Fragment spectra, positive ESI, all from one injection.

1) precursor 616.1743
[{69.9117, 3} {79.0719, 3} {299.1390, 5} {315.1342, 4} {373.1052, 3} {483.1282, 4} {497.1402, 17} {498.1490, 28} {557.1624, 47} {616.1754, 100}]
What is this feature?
Unknown. RT = 371 s

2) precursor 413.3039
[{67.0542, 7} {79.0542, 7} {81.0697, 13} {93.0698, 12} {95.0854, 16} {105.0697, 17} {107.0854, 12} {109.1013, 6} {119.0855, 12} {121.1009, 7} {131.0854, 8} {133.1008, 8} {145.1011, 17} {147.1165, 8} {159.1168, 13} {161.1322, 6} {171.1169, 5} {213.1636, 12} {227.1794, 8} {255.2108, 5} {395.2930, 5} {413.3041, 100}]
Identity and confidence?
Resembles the [M+H]+ spectrum of Dehydroeburicoic acid (C=C(CCC(C(=O)O)C1CCC2(C)C3=CCC4C(C)(CCC(O)C4(C)C)C3=CCC12C)C(C)C, m/z 469.3676); the precursor differs by -C4H8. Formula C27H40O3, [M+H]+. The formula is firmer than the structure. RT = 373 s.
Annotated peaks: 413.3041 C27H41O3+ precursor; 227.1794 C17H23+; 213.1636 C16H21+; 171.1169 C13H15+; 161.1322 C12H17+; 159.1168 C12H15+; 147.1165 C11H15+; 145.1011 C11H13+; 133.1008 C10H13+; 131.0854 C10H11+; 121.1009 C9H13+; 119.0855 C9H11+; 109.1013 C8H13+; 107.0854 C8H11+; 105.0697 C8H9+; 95.0854 C7H11+; 93.0698 C7H9+; 81.0697 C6H9+; 79.0542 C6H7+; 67.0542 C5H7+

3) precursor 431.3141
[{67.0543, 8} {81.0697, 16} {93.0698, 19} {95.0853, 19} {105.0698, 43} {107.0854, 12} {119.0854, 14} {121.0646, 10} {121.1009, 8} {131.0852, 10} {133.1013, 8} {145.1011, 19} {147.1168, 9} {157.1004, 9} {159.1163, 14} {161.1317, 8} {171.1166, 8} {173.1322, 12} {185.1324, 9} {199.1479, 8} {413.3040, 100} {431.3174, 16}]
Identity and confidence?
Composition C27H43O4+; not identified further. Estimated probability 1.00. RT = 373 s.
Annotated peaks: 431.3174 C27H43O4+ precursor; 413.3040 C27H41O3+ (H2O lost); 199.1479 C15H19+; 185.1324 C14H17+; 173.1322 C13H17+; 171.1166 C13H15+; 161.1317 C12H17+; 159.1163 C12H15+; 157.1004 C12H13+; 147.1168 C11H15+; 145.1011 C11H13+; 133.1013 C10H13+; 131.0852 C10H11+; 121.1009 C9H13+; 121.0646 C8H9O+; 119.0854 C9H11+; 107.0854 C8H11+; 105.0698 C8H9+; 95.0853 C7H11+; 93.0698 C7H9+; 81.0697 C6H9+; 67.0543 C5H7+

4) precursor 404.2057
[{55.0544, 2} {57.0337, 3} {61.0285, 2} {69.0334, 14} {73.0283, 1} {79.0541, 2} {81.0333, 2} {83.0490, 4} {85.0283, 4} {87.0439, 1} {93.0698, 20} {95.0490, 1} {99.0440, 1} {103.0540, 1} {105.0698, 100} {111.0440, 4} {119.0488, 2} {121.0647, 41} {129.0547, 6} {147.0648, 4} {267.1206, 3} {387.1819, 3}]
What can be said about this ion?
Ion C22H30NO6+, likely [M+NH4]+ of C22H26O6; structure open. Estimated probability 0.98. RT = 374 s.
Chance of each structure for C22H26O6 [M+NH4]+: Cc1ccc(C2OC3COC(c4ccc(C)cc4)OC3C(C(O)CO)O2)cc1 47%; Cc1ccc(C2OCC(C(O)C(O)C3COC(c4ccc(C)cc4)O3)O2)cc1 9%; Cc1ccccc1C1OC2COC(c3ccccc3C)OC2C(C(O)CO)O1 4%; Cc1ccc(C2OCC(C3OC(c4ccc(C)cc4)OC3C(O)CO)O2)cc1 3%; something else 37%
Annotated peaks: 147.0648 C6H11O4+; 129.0547 C6H9O3+; 121.0647 C8H9O+; 105.0698 C8H9+; 93.0698 C7H9+; 83.0490 C5H7O+; 69.0334 C4H5O+

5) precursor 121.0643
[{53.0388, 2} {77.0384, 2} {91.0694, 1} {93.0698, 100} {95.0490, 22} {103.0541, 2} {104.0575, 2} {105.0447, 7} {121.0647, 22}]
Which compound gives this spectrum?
Composition C8H9O+; not identified further. Estimated probability 1.00. RT = 374 s.
Annotated peaks: 121.0647 C8H9O+ precursor; 95.0490 C6H7O+ (C2H2 lost); 93.0698 C7H9+ (CO lost)

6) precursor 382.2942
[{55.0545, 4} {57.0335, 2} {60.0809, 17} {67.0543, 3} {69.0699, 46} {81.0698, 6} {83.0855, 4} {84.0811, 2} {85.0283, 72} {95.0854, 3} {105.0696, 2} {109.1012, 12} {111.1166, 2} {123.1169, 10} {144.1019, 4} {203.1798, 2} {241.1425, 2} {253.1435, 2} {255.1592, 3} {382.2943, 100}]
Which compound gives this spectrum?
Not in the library, but it fragments like CAR 18:2 offset by -42.0470 = -C3H6. That gives C22H39NO4 ([M+H]+). Suggests C3H6 fewer (shorter chain). The scaffold is a hypothesis. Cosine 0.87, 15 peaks. RT = 374 s.
Annotated peaks: 382.2943 C22H40NO4+ precursor; 203.1798 C15H23+; 144.1019 C7H14NO2+; 123.1169 C9H15+; 111.1166 C8H15+; 109.1012 C8H13+; 105.0696 C8H9+; 95.0854 C7H11+; 85.0283 C4H5O2+; 83.0855 C6H11+; 81.0698 C6H9+; 69.0699 C5H9+; 67.0543 C5H7+; 60.0809 C3H10N+; 57.0335 C3H5O+; 55.0545 C4H7+

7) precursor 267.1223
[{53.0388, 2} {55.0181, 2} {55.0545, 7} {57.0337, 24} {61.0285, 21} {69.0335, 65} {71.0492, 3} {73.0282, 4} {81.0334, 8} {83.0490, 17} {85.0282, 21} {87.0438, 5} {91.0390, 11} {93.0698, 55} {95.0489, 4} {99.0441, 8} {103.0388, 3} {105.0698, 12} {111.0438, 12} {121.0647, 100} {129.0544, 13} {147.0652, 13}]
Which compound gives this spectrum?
Composition C14H19O5+; not identified further. Estimated probability 1.00. RT = 375 s.
Annotated peaks: 147.0652 C6H11O4+; 129.0544 C6H9O3+; 121.0647 C8H9O+; 111.0438 C6H7O2+; 105.0698 C8H9+; 99.0441 C5H7O2+; 93.0698 C7H9+; 91.0390 C3H7O3+; 87.0438 C4H7O2+; 85.0282 C4H5O2+; 83.0490 C5H7O+; 81.0334 C5H5O+; 73.0282 C3H5O2+; 69.0335 C4H5O+; 61.0285 C2H5O2+; 57.0337 C3H5O+; 55.0545 C4H7+

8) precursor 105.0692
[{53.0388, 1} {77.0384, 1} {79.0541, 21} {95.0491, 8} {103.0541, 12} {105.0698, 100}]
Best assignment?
Composition C8H9+; not identified further. Estimated probability 1.00. RT = 375 s.
Annotated peaks: 105.0698 C8H9+ precursor; 79.0541 C6H7+ (C2H2 lost); 77.0384 C6H5+ (C2H4 lost); 53.0388 C4H5+ (C4H4 lost)

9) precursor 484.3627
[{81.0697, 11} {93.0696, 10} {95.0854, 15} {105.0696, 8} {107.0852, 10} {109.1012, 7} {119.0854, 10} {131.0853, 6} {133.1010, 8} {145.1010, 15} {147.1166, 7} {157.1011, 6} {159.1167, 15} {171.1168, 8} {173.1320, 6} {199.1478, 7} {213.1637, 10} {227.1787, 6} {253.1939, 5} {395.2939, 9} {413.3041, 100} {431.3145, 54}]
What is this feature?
Composition C27H50NO6+; not identified further. Estimated probability 1.00. RT = 375 s.
Annotated peaks: 431.3145 C27H43O4+ (2 H2O + NH3 lost); 413.3041 C27H41O3+ (H9NO3 lost); 395.2939 C27H39O2+ (H11NO4 lost); 253.1939 C19H25+; 227.1787 C17H23+; 213.1637 C16H21+; 199.1478 C15H19+; 173.1320 C13H17+; 171.1168 C13H15+; 159.1167 C12H15+; 157.1011 C12H13+; 147.1166 C11H15+; 145.1010 C11H13+; 133.1010 C10H13+; 131.0853 C10H11+; 119.0854 C9H11+; 109.1012 C8H13+; 107.0852 C8H11+; 105.0696 C8H9+; 95.0854 C7H11+; 93.0696 C7H9+; 81.0697 C6H9+

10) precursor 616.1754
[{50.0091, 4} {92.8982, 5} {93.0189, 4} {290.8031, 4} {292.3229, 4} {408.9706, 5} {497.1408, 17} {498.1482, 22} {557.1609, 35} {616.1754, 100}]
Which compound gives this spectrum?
Unassigned. RT = 375 s

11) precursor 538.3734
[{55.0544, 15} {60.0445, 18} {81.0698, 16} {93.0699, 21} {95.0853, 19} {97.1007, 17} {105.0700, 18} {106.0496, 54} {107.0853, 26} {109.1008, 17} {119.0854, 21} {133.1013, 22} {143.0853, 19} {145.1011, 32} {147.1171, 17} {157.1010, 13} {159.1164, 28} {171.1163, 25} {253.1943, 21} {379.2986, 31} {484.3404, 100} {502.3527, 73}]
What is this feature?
Ion C30H52NO7+, likely [M+H]+ of C30H51NO7; structure open. Estimated probability 0.98. RT = 377 s.
Chance of each structure for C30H51NO7 [M+H]+: CC(CCCC(C)C1CCC2C3C(O)CC4CC(O)CCC4(C)C3CC(O)C12C)C(=O)NC(CO)C(=O)O (in silico) 15%; something else 85%
Annotated peaks: 502.3527 C30H48NO5+ (2 H2O lost); 484.3404 C30H46NO4+ (3 H2O lost); 379.2986 C27H39O+; 253.1943 C19H25+; 171.1163 C13H15+; 159.1164 C12H15+; 157.1010 C12H13+; 147.1171 C11H15+; 145.1011 C11H13+; 143.0853 C11H11+; 133.1013 C10H13+; 119.0854 C9H11+; 109.1008 C8H13+; 107.0853 C8H11+; 106.0496 C3H8NO3+; 105.0700 C8H9+; 97.1007 C7H13+; 95.0853 C7H11+; 93.0699 C7H9+; 81.0698 C6H9+; 60.0445 C2H6NO+; 55.0544 C4H7+

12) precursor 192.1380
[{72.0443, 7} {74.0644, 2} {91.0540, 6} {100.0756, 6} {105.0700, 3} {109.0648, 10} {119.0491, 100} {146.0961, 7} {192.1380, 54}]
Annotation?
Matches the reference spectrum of DEET. Formula C12H17NO, ion [M+H]+, structure CCN(CC)C(=O)c1cccc(C)c1. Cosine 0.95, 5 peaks. RT = 377 s.
Annotated peaks: 192.1380 C12H18NO+ precursor; 119.0491 C8H7O+ (piece *C(=O)c1cccc(C)c1); 109.0648 C7H9O+ (C5H9N lost); 100.0756 C5H10NO+ (piece *C(=O)N(CC)CC); 91.0540 C7H7+ (piece *c1cccc(C)c1); 72.0443 C3H6NO+

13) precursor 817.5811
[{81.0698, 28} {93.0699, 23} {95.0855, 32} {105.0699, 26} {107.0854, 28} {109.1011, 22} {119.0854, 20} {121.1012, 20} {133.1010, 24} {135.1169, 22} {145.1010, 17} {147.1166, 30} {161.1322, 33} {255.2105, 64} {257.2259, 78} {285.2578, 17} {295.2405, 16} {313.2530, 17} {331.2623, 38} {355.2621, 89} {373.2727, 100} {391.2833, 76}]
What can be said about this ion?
Composition C48H81O10+; not identified further. Likely class: Steroids and steroid derivatives. Estimated probability 0.90. RT = 378 s.
Annotated peaks: 391.2833 C24H39O4+; 373.2727 C24H37O3+; 355.2621 C24H35O2+; 331.2623 C22H35O2+; 313.2530 C22H33O+; 285.2578 C21H33+; 257.2259 C19H29+; 255.2105 C19H27+; 161.1322 C12H17+; 147.1166 C11H15+; 145.1010 C11H13+; 135.1169 C10H15+; 133.1010 C10H13+; 121.1012 C9H13+; 119.0854 C9H11+; 109.1011 C8H13+; 107.0854 C8H11+; 105.0699 C8H9+; 95.0855 C7H11+; 93.0699 C7H9+; 81.0698 C6H9+

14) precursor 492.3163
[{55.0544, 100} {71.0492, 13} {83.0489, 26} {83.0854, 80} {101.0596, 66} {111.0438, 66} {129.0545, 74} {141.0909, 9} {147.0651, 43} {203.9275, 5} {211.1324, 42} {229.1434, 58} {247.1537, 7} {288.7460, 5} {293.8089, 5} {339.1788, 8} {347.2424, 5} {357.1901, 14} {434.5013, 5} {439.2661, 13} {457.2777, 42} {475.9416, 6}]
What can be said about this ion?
Ion C24H46NO9+, likely [M+NH4]+ of C24H42O9; structure open. Estimated probability 0.99. RT = 378 s.
Chance of each structure for C24H42O9 [M+NH4]+: O=C(O)CCCCC(=O)OCCCCCCOC(=O)CCCCC(=O)OCCCCCCO (in silico) 20%; something else 80%
Annotated peaks: 457.2777 C24H41O8+ (H2O + NH3 lost); 347.2424 C18H35O6+; 247.1537 C12H23O5+; 229.1434 C12H21O4+; 211.1324 C12H19O3+; 147.0651 C6H11O4+; 141.0909 C8H13O2+; 129.0545 C6H9O3+; 111.0438 C6H7O2+; 101.0596 C5H9O2+; 83.0854 C6H11+; 83.0489 C5H7O+; 71.0492 C4H7O+; 55.0544 C4H7+

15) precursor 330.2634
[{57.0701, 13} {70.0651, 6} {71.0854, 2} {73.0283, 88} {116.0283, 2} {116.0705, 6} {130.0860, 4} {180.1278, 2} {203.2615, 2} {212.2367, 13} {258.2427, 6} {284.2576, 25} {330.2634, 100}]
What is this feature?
Composition C18H36NO4+; not identified further. Estimated probability 0.96. RT = 379 s.
Annotated peaks: 330.2634 C18H36NO4+ precursor; 284.2576 C17H34NO2+ (CH2O2 lost); 258.2427 C15H32NO2+ (C3H4O2 lost); 212.2367 C14H30N+; 130.0860 C6H12NO2+; 116.0705 C5H10NO2+; 73.0283 C3H5O2+; 70.0651 C4H8N+; 57.0701 C4H9+

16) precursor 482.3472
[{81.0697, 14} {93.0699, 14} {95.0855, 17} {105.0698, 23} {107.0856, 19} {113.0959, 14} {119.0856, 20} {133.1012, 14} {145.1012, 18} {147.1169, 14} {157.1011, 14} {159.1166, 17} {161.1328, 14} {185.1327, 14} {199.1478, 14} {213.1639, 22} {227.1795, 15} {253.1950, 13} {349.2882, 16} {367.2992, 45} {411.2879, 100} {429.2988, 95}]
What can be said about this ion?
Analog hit: trihydroxycholestanoic acid | CC(CCCC(C)C1CCC2C3C(O)CC4CC(O)CCC4(C)C3CC(O)C12C)C(=O)O | [M+NH4]+ | delta +13.9793 | +O -H2. So [M+NH4]+ of C27H44O6. The formula is firmer than the structure. RT = 385 s.
Annotated peaks: 429.2988 C27H41O4+ (2 H2O + NH3 lost); 411.2879 C27H39O3+ (H9NO3 lost); 253.1950 C19H25+; 227.1795 C17H23+; 213.1639 C16H21+; 199.1478 C15H19+; 185.1327 C14H17+; 161.1328 C12H17+; 159.1166 C12H15+; 157.1011 C12H13+; 147.1169 C11H15+; 145.1012 C11H13+; 133.1012 C10H13+; 119.0856 C9H11+; 107.0856 C8H11+; 105.0698 C8H9+; 95.0855 C7H11+; 93.0699 C7H9+; 81.0697 C6H9+

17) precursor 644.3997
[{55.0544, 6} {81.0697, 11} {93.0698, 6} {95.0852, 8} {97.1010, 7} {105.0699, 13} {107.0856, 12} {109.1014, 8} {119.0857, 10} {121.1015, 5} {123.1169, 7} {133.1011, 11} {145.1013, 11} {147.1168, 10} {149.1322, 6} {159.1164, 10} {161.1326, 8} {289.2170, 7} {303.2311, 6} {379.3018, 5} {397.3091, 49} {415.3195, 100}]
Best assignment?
Ion C33H58NO11+, likely [M+NH4]+ of C33H54O11; structure open. Estimated probability 0.97. RT = 386 s.
Annotated peaks: 415.3195 C27H43O3+; 303.2311 C20H31O2+; 161.1326 C12H17+; 159.1164 C12H15+; 149.1322 C11H17+; 147.1168 C11H15+; 145.1013 C11H13+; 133.1011 C10H13+; 123.1169 C9H15+; 121.1015 C9H13+; 119.0857 C9H11+; 109.1014 C8H13+; 107.0856 C8H11+; 105.0699 C8H9+; 97.1010 C7H13+; 95.0852 C7H11+; 93.0698 C7H9+; 81.0697 C6H9+; 55.0544 C4H7+

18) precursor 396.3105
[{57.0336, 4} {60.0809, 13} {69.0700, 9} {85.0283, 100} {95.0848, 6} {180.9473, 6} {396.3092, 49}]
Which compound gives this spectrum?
Composition C23H42NO4+; not identified further. Estimated probability 1.00. RT = 395 s.
Annotated peaks: 396.3092 C23H42NO4+ precursor; 95.0848 C7H11+; 85.0283 C4H5O2+; 69.0700 C5H9+; 60.0809 C3H10N+; 57.0336 C3H5O+

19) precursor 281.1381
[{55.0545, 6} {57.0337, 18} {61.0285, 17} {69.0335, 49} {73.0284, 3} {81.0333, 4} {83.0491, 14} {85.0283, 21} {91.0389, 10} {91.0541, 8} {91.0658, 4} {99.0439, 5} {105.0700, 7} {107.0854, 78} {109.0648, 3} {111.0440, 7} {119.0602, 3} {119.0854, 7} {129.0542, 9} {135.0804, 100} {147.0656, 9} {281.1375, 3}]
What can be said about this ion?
Composition C15H21O5+; not identified further. Estimated probability 1.00. RT = 398 s.
Chance of each structure for C15H22O6 [M+H-H2O]+: Cc1ccc(C2OC(CO)C(O)C(C(O)CO)O2)cc1C 27%; Cc1ccc(C2OCC(O)C(C(O)C(O)CO)O2)cc1C 9%; Cc1ccc(C2OCC(O)C(C(O)C(O)CO)O2)c(C)c1 7%; something else 57%
Annotated peaks: 281.1375 C15H21O5+ precursor; 147.0656 C6H11O4+; 135.0804 C9H11O+; 129.0542 C6H9O3+; 119.0854 C9H11+; 111.0440 C6H7O2+; 107.0854 C8H11+; 105.0700 C8H9+; 99.0439 C5H7O2+; 91.0541 C7H7+; 91.0389 C3H7O3+; 85.0283 C4H5O2+; 83.0491 C5H7O+; 81.0333 C5H5O+; 69.0335 C4H5O+; 61.0285 C2H5O2+; 57.0337 C3H5O+; 55.0545 C4H7+

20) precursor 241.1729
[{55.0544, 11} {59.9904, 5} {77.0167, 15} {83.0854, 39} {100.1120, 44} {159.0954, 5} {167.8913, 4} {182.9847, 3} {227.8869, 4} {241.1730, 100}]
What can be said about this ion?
Level 2: N,N'-Dicyclohexylthiourea | C13H24N2S | [M+H]+ | C1CCC(NC(=S)NC2CCCCC2)CC1. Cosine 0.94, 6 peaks. RT = 398 s.
Annotated peaks: 241.1730 C13H25N2S+ precursor; 159.0954 C7H15N2S+ (piece *NC(=S)NC1CCCCC1); 100.1120 C6H14N+ (piece *NC1CCCCC1); 83.0854 C6H11+ (piece *C1CCCCC1); 59.9904 CH2NS+; 55.0544 C4H7+

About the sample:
Organism: Mus musculus
MS platform: Q Exactive
Run details: extract: 70% methanol; material: gallbladder
Dataset: BAAT knockout mouse metabolome
